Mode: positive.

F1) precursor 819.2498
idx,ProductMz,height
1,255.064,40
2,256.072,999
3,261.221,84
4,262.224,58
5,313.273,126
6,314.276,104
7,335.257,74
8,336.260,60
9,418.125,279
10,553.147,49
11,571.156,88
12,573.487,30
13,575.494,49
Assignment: Unassigned. Observed at 443 s.

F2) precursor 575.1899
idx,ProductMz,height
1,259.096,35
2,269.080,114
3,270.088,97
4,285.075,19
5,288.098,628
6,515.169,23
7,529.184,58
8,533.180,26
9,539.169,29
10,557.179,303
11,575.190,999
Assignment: The ion is C32H31O10+. Observed at 444 s.

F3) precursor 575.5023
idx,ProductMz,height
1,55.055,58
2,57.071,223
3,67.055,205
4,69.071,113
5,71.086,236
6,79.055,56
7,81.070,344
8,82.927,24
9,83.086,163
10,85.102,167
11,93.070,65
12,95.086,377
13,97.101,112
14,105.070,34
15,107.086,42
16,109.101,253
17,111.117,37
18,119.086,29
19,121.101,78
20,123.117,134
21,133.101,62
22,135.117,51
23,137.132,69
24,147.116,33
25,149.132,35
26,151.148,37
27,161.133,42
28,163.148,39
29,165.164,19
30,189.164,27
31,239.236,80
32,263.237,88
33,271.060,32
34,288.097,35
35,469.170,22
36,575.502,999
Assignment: C37H67O4+; most likely C37H68O5 as [M+H-H2O]+. No structure assigned. Class: Glycerolipids. Observed at 440 s.

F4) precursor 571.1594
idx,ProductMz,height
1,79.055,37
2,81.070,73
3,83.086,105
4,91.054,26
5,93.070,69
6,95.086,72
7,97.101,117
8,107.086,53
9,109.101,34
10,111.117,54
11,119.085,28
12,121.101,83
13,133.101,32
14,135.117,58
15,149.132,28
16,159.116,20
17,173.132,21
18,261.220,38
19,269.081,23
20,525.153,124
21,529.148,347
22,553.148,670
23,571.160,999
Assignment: C32H27O10+; most likely C32H26O10 as [M+H]+. No structure assigned. Observed at 440 s.

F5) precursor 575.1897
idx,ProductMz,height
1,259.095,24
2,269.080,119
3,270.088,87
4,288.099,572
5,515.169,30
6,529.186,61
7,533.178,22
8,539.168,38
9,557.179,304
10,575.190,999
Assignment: The ion is C32H31O10+. Observed at 445 s.

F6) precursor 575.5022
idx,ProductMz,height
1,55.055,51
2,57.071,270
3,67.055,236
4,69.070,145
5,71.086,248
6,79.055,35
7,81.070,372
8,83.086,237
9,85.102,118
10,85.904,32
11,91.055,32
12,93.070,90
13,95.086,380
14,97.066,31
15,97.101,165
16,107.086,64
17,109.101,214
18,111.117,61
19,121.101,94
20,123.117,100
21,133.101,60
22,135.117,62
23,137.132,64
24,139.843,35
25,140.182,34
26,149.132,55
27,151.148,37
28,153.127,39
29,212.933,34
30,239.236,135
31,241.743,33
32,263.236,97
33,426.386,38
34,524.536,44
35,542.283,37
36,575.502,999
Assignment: C37H67O4+; most likely C37H68O5 as [M+H-H2O]+. No structure assigned. Observed at 434 s.

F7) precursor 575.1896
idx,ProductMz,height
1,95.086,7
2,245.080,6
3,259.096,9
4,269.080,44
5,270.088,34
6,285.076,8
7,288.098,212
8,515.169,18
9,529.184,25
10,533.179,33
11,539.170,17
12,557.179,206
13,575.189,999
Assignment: The ion is C32H31O10+. Observed at 446 s.

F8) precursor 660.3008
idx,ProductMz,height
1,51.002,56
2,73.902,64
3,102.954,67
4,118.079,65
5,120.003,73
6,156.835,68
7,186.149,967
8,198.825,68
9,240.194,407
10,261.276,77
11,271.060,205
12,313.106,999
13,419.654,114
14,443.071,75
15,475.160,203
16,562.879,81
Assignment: Unknown. Observed at 426 s.

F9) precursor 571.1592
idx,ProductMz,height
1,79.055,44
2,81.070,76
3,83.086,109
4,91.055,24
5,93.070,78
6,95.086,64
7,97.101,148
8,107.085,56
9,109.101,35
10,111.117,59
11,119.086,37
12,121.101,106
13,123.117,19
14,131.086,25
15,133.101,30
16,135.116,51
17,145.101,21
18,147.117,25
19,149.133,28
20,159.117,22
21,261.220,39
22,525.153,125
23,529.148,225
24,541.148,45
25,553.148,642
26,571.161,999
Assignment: C32H27O10+; most likely C32H26O10 as [M+H]+. No structure assigned. Observed at 433 s.

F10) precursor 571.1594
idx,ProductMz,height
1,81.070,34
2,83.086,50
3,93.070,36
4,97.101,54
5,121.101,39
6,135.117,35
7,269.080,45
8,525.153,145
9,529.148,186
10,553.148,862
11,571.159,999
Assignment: C32H27O10+; most likely C32H26O10 as [M+H]+. No structure assigned. Observed at 421 s.

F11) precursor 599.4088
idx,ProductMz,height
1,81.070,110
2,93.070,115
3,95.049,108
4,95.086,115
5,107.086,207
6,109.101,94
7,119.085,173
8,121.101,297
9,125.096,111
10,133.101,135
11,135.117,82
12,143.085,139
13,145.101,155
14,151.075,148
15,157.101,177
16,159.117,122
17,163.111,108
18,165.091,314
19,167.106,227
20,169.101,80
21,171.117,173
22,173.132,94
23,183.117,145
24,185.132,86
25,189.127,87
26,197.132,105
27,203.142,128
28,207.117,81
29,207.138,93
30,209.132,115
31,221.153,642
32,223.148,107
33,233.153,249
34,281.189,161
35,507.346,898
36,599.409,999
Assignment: The ion is C40H55O4+. Class: Prenol lipids. Observed at 439 s.

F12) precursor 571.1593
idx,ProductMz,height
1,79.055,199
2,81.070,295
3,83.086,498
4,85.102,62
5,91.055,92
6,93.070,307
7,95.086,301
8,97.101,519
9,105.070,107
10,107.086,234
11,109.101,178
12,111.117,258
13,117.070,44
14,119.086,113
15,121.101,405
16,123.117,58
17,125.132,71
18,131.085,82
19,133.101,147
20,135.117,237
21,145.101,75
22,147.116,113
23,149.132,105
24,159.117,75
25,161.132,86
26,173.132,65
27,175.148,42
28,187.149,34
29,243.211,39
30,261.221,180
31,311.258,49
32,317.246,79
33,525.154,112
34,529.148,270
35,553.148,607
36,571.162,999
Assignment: C32H27O10+; most likely C32H26O10 as [M+H]+. No structure assigned. Observed at 441 s.

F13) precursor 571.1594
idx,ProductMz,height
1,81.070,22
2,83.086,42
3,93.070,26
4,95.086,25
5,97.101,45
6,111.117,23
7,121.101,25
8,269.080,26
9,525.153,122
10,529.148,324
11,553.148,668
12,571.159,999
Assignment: C32H27O10+; most likely C32H26O10 as [M+H]+. No structure assigned. Observed at 435 s.

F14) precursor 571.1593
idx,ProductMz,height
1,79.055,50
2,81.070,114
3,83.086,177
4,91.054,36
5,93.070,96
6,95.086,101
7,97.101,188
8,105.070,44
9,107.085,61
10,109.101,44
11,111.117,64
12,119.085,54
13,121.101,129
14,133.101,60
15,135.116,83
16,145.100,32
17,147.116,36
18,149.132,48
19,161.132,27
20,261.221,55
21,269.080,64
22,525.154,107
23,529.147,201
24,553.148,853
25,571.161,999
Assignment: C32H27O10+; most likely C32H26O10 as [M+H]+. No structure assigned. Observed at 422 s.

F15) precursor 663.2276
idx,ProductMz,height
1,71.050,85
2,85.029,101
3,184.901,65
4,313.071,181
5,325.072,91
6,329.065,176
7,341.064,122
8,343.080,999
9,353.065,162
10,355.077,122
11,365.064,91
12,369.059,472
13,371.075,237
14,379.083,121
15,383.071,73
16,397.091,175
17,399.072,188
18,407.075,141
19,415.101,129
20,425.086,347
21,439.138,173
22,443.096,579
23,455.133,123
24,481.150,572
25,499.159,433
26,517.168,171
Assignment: C32H39O15+; most likely C32H38O15 as [M+H]+. No structure assigned. Observed at 419 s.

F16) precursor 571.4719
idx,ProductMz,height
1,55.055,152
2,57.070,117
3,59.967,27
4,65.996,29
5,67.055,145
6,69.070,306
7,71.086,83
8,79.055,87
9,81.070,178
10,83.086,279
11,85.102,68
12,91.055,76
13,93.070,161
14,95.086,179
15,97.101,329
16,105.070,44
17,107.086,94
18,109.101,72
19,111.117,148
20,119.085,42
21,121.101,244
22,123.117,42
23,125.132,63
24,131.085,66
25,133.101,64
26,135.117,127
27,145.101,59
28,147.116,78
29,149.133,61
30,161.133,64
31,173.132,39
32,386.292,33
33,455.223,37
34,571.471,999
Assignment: The ion is C37H63O4+. Class: Glycerolipids. Observed at 416 s.

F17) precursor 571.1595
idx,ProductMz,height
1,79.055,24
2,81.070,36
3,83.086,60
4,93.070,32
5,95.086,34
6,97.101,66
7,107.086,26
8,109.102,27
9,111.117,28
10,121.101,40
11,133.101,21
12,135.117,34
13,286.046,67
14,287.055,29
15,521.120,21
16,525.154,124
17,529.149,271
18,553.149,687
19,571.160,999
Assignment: C32H27O10+; most likely C32H26O10 as [M+H]+. No structure assigned. Observed at 426 s.

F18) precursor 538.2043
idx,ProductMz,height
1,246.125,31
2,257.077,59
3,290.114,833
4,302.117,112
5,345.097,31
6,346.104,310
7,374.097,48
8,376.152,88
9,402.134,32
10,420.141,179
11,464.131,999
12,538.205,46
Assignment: Unknown. Observed at 419 s.

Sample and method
Organism: Senna alexandrina
Acquired on: Orbitrap Fusion
This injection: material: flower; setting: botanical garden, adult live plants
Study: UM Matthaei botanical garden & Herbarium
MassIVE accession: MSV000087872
